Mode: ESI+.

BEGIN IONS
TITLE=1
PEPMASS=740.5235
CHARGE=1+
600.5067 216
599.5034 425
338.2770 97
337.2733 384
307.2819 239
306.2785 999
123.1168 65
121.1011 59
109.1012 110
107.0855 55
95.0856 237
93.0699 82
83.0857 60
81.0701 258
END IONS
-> [M+H]+ of PE 36:4, C41H74NO8P (rule-based lipid annotation). tR 5.1 min.
Annotated peaks: 81.0701: C6H9+; 83.0857: C6H11+; 93.0699: C7H9+; 95.0856: C7H11+; 107.0855: C8H11+; 109.1012: C8H13+; 121.1011: C9H13+; 123.1168: C9H15+; 306.2785: C20H36NO+; 337.2733: C21H37O3+; 599.5034: C39H67O4+

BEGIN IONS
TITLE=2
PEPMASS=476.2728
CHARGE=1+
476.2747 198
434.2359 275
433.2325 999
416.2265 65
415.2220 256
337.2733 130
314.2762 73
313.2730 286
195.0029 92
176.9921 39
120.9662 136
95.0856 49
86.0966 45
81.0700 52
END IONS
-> Tentative: LPE 16:0 (C21H44NO7P, [M+Na]+). The spectrum gives chain length, not branching or attachment site. Belongs to lysophosphatidylethanolamine. tR 5.1 min.
Annotated peaks: 81.0700: C6H9+; 95.0856: C7H11+; 176.9921: C3H7NaO5P+; 195.0029: C3H9NaO6P+; 313.2730: C19H37O3+; 415.2220: C19H37NaO6P+; 433.2325: C19H39NaO7P+; 476.2747: precursor

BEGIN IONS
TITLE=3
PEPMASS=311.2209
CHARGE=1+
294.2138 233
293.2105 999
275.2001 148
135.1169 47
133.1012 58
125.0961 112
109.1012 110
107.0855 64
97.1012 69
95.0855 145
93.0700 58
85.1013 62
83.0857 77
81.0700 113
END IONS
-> Ion formula C18H31O4+; adduct and structure open. tR 5.1 min.
Annotated peaks: 81.0700: C6H9+; 83.0857: C6H11+; 85.1013: C6H13+; 93.0700: C7H9+; 95.0855: C7H11+; 97.1012: C7H13+; 107.0855: C8H11+; 109.1012: C8H13+; 125.0961: C8H13O+; 133.1012: C10H13+; 135.1169: C10H15+; 275.2001: C18H27O2+; 293.2105: C18H29O3+

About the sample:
Organism or sample type: Zea mays with Bacillus subtilis
Mass spectrometer: Q-Exactive
Preparation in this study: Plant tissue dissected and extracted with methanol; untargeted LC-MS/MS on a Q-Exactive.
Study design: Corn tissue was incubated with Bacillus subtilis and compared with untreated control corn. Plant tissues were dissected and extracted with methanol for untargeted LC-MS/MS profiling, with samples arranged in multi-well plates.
Extract: methanol
Treatment: Bacillus subtilis inoculation
Material: corn plant tissue
Project: Corn-Bacillus Interaction V
